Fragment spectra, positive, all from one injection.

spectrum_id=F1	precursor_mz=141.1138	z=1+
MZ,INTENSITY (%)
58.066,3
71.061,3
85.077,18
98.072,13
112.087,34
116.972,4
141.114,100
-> [M+H]+, C6H12N4, C1N2CN3CN1CN(C2)C3, Methenamine [level 2]. Class: Organoheterocyclic compounds / Triazinanes. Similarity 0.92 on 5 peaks. tR 36.2 min.
Peak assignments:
  58.066 = C3H8N+ (loss of C3H5N3)
  71.061 = C3H7N2+ (loss of C3H6N2)
  85.077 = C4H9N2+ (loss of C2H4N2)
  98.072 = C4H8N3+ (loss of C2H5N)
  112.087 = C5H10N3+ (loss of CH3N)
  141.114 = C6H13N4+ precursor

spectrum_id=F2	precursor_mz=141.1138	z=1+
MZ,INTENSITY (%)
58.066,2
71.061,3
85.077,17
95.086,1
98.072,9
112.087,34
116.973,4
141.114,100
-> Neutral formula C6H12N4 ([M+H]+); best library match Methenamine, SMILES C1N2CN3CN1CN(C2)C3. Belongs to Organoheterocyclic compounds / Triazinanes. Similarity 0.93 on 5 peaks. tR 36.5 min.
Peak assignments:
  58.066 = C3H8N+ (loss of C3H5N3)
  71.061 = C3H7N2+ (loss of C3H6N2)
  85.077 = C4H9N2+ (loss of C2H4N2)
  98.072 = C4H8N3+ (loss of C2H5N)
  112.087 = C5H10N3+ (loss of CH3N)
  141.114 = C6H13N4+ precursor

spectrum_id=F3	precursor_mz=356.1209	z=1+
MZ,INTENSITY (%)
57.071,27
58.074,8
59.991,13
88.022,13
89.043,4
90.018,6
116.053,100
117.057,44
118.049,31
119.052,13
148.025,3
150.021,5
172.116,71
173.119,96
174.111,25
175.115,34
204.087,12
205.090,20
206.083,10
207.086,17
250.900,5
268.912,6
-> Not annotated. tR 36.2 min.

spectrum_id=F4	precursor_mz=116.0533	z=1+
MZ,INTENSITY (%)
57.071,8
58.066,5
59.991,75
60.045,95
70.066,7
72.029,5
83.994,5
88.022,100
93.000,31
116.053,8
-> The ion is C5H10NS+. Possibly formed in the source. tR 36.5 min.
Peak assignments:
  57.071 = C4H9+ (loss of CHNS)
  58.066 = C3H8N+ (loss of C2H2S)
  59.991 = CH2NS+ (loss of C4H8)
  70.066 = C4H8N+ (loss of CH2S)
  88.022 = C3H6NS+ (loss of C2H4)
  116.053 = C5H10NS+ precursor

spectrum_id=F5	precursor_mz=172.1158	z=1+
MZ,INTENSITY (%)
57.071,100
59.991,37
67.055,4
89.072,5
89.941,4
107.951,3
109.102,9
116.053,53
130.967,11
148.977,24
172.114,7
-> C9H18NS+; most likely C9H17NS as [M+H]+. No structure assigned. tR 36.1 min.
Peak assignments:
  57.071 = C4H9+
  59.991 = CH2NS+
  109.102 = C8H13+ (loss of CH5NS)
  116.053 = C5H10NS+ (loss of C4H8)
Structure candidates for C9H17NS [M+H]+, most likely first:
  1-isothiocyanato-2,4,4-trimethylpentane, CC(CN=C=S)CC(C)(C)C, p=0.12
  1-isothiocyanatooctane, CCCCCCCCN=C=S, p=0.11
  CC(C)CCCCCN=C=S (in silico), p=0.09
  1-isothiocyanato-2-methylheptane, CCCCCC(C)CN=C=S, p=0.03
  other, p=0.65

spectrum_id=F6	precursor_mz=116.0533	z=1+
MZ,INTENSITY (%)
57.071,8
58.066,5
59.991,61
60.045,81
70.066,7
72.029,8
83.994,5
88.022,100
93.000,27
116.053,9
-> The ion is C5H10NS+. Possibly formed in the source. tR 36.3 min.
Peak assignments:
  57.071 = C4H9+ (loss of CHNS)
  58.066 = C3H8N+ (loss of C2H2S)
  59.991 = CH2NS+ (loss of C4H8)
  70.066 = C4H8N+ (loss of CH2S)
  88.022 = C3H6NS+ (loss of C2H4)
  116.053 = C5H10NS+ precursor

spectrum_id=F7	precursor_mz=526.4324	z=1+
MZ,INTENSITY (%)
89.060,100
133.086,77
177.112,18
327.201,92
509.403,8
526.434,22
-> C27H60NO8+; most likely C27H56O8 as [M+NH4]+. No structure assigned. Likely class: Organooxygen compounds. tR 36.2 min.
Peak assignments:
  327.201 = C14H31O8+
  526.434 = C27H60NO8+ precursor
Structure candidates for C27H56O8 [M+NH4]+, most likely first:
  CCCCCCCCCCCCCOCCOCCOCCOCCOCCOCCOCCO, p=0.19
  CCCCCCCCCCCC(C)OCCOCCOCCOCCOCCOCCOCCO (in silico), p=0.10
  other, p=0.71

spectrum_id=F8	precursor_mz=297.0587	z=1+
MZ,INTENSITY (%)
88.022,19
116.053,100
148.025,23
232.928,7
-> [M+H]+ of Disulfiram (C10H20N2S4); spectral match. CCN(CC)C(=S)SSC(=S)N(CC)CC. Class: Organic nitrogen compounds / Organonitrogen compounds. tR 36.2 min.

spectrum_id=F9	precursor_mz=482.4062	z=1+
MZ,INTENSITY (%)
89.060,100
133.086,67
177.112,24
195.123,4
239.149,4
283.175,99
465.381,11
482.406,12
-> C25H56NO7+; most likely C25H52O7 as [M+NH4]+. No structure assigned. Likely class: Organooxygen compounds. tR 36.2 min.
Peak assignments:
  195.123 = C8H19O5+
  283.175 = C12H27O7+
  465.381 = C25H53O7+ (loss of NH3)
  482.406 = C25H56NO7+ precursor
Structure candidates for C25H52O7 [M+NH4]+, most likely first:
  CCCCCCCCCCCCCOCCOCCOCCOCCOCCOCCO, p=0.28
  CCCCCCCCCCCC(C)OCCOCCOCCOCCOCCOCCO (in silico), p=0.06
  other, p=0.66

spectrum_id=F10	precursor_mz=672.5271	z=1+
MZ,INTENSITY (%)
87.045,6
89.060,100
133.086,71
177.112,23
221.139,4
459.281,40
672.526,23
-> C34H74NO11+; most likely C34H70O11 as [M+NH4]+. No structure assigned. Likely class: Organooxygen compounds. tR 36.1 min.
Peak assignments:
  87.045 = C4H7O2+
  89.060 = C4H9O2+
  133.086 = C6H13O3+
  177.112 = C8H17O4+
  459.281 = C20H43O11+
  672.526 = C34H74NO11+ precursor
Structure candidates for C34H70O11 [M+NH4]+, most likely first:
  CCCCCCCCCCCCCCOCCOCCOCCOCCOCCOCCOCCOCCOCCOCCO, p=0.28
  CCCCCCCCCCCCC(C)OCCOCCOCCOCCOCCOCCOCCOCCOCCOCCO (in silico), p=0.05
  other, p=0.67

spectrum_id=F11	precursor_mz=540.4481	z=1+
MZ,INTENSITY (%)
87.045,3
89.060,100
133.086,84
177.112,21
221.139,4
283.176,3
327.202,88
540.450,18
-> C28H62NO8+; most likely C28H58O8 as [M+NH4]+. No structure assigned. Likely class: Organooxygen compounds. tR 36.4 min.
Peak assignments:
  327.202 = C14H31O8+
  540.450 = C28H62NO8+ precursor
Structure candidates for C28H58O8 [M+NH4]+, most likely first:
  CCCCCCCCCCCCCCOCCOCCOCCOCCOCCOCCOCCO, p=0.59
  other, p=0.41

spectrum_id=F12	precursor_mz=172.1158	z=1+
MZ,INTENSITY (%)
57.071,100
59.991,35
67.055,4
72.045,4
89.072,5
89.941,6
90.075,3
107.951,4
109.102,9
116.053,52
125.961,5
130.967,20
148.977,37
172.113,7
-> C9H18NS+; most likely C9H17NS as [M+H]+. No structure assigned. tR 36.3 min.
Peak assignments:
  57.071 = C4H9+
  59.991 = CH2NS+
  67.055 = C5H7+
  109.102 = C8H13+ (loss of CH5NS)
  116.053 = C5H10NS+ (loss of C4H8)
Structure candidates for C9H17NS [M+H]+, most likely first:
  1-isothiocyanato-2,4,4-trimethylpentane, CC(CN=C=S)CC(C)(C)C, p=0.12
  1-isothiocyanatooctane, CCCCCCCCN=C=S, p=0.11
  CC(C)CCCCCN=C=S (in silico), p=0.09
  1-isothiocyanato-2-methylheptane, CCCCCC(C)CN=C=S, p=0.03
  other, p=0.65

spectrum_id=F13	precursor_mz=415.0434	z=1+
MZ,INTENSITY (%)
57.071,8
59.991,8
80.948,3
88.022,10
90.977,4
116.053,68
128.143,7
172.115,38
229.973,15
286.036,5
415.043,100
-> Unassigned. tR 36.4 min.

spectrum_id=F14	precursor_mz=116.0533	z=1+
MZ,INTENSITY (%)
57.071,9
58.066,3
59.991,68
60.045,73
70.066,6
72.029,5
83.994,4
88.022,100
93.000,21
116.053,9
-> The ion is C5H10NS+. Possibly formed in the source. tR 36.2 min.
Peak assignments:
  57.071 = C4H9+ (loss of CHNS)
  59.991 = CH2NS+ (loss of C4H8)
  70.066 = C4H8N+ (loss of CH2S)
  88.022 = C3H6NS+ (loss of C2H4)
  116.053 = C5H10NS+ precursor

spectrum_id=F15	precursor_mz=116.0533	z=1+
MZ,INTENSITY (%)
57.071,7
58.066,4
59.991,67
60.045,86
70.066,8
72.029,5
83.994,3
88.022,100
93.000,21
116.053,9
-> The ion is C5H10NS+. Possibly formed in the source. tR 36.4 min.
Peak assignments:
  57.071 = C4H9+ (loss of CHNS)
  59.991 = CH2NS+ (loss of C4H8)
  70.066 = C4H8N+ (loss of CH2S)
  88.022 = C3H6NS+ (loss of C2H4)
  116.053 = C5H10NS+ precursor

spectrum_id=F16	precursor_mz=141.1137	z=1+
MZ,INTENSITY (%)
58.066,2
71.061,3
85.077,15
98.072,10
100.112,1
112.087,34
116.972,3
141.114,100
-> Neutral formula C6H12N4 ([M+H]+); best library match Methenamine, SMILES C1N2CN3CN1CN(C2)C3. Compound class: Organoheterocyclic compounds > Triazinanes. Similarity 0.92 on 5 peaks. tR 36.3 min.
Peak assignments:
  58.066 = C3H8N+ (loss of C3H5N3)
  71.061 = C3H7N2+ (loss of C3H6N2)
  85.077 = C4H9N2+ (loss of C2H4N2)
  98.072 = C4H8N3+ (loss of C2H5N)
  112.087 = C5H10N3+ (loss of CH3N)
  141.114 = C6H13N4+ precursor

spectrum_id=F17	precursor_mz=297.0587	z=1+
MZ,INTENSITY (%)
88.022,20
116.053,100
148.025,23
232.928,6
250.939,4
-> [M+H]+, C10H20N2S4, CCN(CC)C(=S)SSC(=S)N(CC)CC, Disulfiram [level 2]. Belongs to Organic nitrogen compounds > Organonitrogen compounds. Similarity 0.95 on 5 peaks. tR 36.3 min.

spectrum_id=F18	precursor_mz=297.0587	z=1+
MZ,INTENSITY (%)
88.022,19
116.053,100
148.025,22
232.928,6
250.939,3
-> Level 2: Disulfiram | C10H20N2S4 | [M+H]+ | CCN(CC)C(=S)SSC(=S)N(CC)CC A positional isomer or stereoisomer could give the same spectrum. Belongs to Organonitrogen compounds. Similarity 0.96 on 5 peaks. tR 36.1 min.

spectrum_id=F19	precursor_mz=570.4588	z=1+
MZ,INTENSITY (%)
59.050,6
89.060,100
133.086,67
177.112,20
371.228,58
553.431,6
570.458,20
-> C29H64NO9+; most likely C29H60O9 as [M+NH4]+. No structure assigned. Likely class: Organooxygen compounds. tR 36.1 min.
Peak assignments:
  59.050 = C3H7O+
  89.060 = C4H9O2+
  133.086 = C6H13O3+
  177.112 = C8H17O4+
  371.228 = C16H35O9+
  553.431 = C29H61O9+ (loss of NH3)
  570.458 = C29H64NO9+ precursor
Structure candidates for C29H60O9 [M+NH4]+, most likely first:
  CCCCCCCCCCCC(C)OCCOCCOCCOCCOCCOCCOCCOCCO, p=0.26
  CCCCCCCCCCCCCOCCOCCOCCOCCOCCOCCOCCOCCO, p=0.14
  CCCCCCCCCCC(CC)OCCOCCOCCOCCOCCOCCOCCOCCO (in silico), p=0.04
  CCCCCCC(CCCCCC)OCCOCCOCCOCCOCCOCCOCCOCCO (in silico), p=0.03
  other, p=0.53

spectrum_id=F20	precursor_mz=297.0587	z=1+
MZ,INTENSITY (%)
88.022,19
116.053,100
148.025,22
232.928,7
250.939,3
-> Level 2: Disulfiram | C10H20N2S4 | [M+H]+ | CCN(CC)C(=S)SSC(=S)N(CC)CC. Belongs to Organic nitrogen compounds / Organonitrogen compounds. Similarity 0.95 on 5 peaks. tR 36.4 min.

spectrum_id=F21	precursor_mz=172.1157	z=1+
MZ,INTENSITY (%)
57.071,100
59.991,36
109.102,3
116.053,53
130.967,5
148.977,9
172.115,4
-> C9H18NS+; most likely C9H17NS as [M+H]+. No structure assigned. tR 36.2 min.
Peak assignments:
  57.071 = C4H9+
  59.991 = CH2NS+
  116.053 = C5H10NS+ (loss of C4H8)
  172.115 = C9H18NS+ precursor
Structure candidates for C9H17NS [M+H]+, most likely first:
  1-isothiocyanato-2,4,4-trimethylpentane, CC(CN=C=S)CC(C)(C)C, p=0.12
  1-isothiocyanatooctane, CCCCCCCCN=C=S, p=0.11
  CC(C)CCCCCN=C=S (in silico), p=0.09
  1-isothiocyanato-2-methylheptane, CCCCCC(C)CN=C=S, p=0.03
  other, p=0.65

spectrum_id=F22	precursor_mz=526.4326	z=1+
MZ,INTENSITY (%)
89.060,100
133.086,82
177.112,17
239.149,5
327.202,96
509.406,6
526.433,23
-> C27H60NO8+; most likely C27H56O8 as [M+NH4]+. No structure assigned. Likely class: Organooxygen compounds. tR 36.3 min.
Peak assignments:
  239.149 = C10H23O6+
  327.202 = C14H31O8+
  509.406 = C27H57O8+ (loss of NH3)
  526.433 = C27H60NO8+ precursor
Structure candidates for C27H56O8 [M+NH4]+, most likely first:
  CCCCCCCCCCCCCOCCOCCOCCOCCOCCOCCOCCO, p=0.19
  CCCCCCCCCCCC(C)OCCOCCOCCOCCOCCOCCOCCO (in silico), p=0.10
  other, p=0.71

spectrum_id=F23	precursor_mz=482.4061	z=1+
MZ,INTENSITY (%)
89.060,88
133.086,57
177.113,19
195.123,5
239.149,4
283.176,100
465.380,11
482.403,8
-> C25H56NO7+; most likely C25H52O7 as [M+NH4]+. No structure assigned. Likely class: Organooxygen compounds. tR 36.3 min.
Peak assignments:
  195.123 = C8H19O5+
  283.176 = C12H27O7+
  465.380 = C25H53O7+ (loss of NH3)
  482.403 = C25H56NO7+ precursor
Structure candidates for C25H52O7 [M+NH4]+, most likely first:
  CCCCCCCCCCCCCOCCOCCOCCOCCOCCOCCO, p=0.28
  CCCCCCCCCCCC(C)OCCOCCOCCOCCOCCOCCO (in silico), p=0.06
  other, p=0.66

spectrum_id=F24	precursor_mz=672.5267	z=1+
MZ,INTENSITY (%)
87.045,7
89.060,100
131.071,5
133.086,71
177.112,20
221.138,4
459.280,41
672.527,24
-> C34H74NO11+; most likely C34H70O11 as [M+NH4]+. No structure assigned. Likely class: Organooxygen compounds. tR 36.2 min.
Peak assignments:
  87.045 = C4H7O2+
  89.060 = C4H9O2+
  131.071 = C6H11O3+
  133.086 = C6H13O3+
  177.112 = C8H17O4+
  221.138 = C10H21O5+
  459.280 = C20H43O11+
  672.527 = C34H74NO11+ precursor
Structure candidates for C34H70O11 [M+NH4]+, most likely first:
  CCCCCCCCCCCCCCOCCOCCOCCOCCOCCOCCOCCOCCOCCOCCO, p=0.28
  CCCCCCCCCCCCC(C)OCCOCCOCCOCCOCCOCCOCCOCCOCCOCCO (in silico), p=0.05
  other, p=0.67

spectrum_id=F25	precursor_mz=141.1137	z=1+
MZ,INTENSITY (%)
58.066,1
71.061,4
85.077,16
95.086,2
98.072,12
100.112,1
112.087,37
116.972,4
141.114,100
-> Level 2: Methenamine | C6H12N4 | [M+H]+ | C1N2CN3CN1CN(C2)C3. Class: Organoheterocyclic compounds / Triazinanes. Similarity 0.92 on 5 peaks. tR 36.4 min.
Peak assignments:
  58.066 = C3H8N+ (loss of C3H5N3)
  71.061 = C3H7N2+ (loss of C3H6N2)
  85.077 = C4H9N2+ (loss of C2H4N2)
  98.072 = C4H8N3+ (loss of C2H5N)
  112.087 = C5H10N3+ (loss of CH3N)
  141.114 = C6H13N4+ precursor

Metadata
Sample origin: Piper nigrum
Instrument: Q Exactive
Material: leaf
Dataset: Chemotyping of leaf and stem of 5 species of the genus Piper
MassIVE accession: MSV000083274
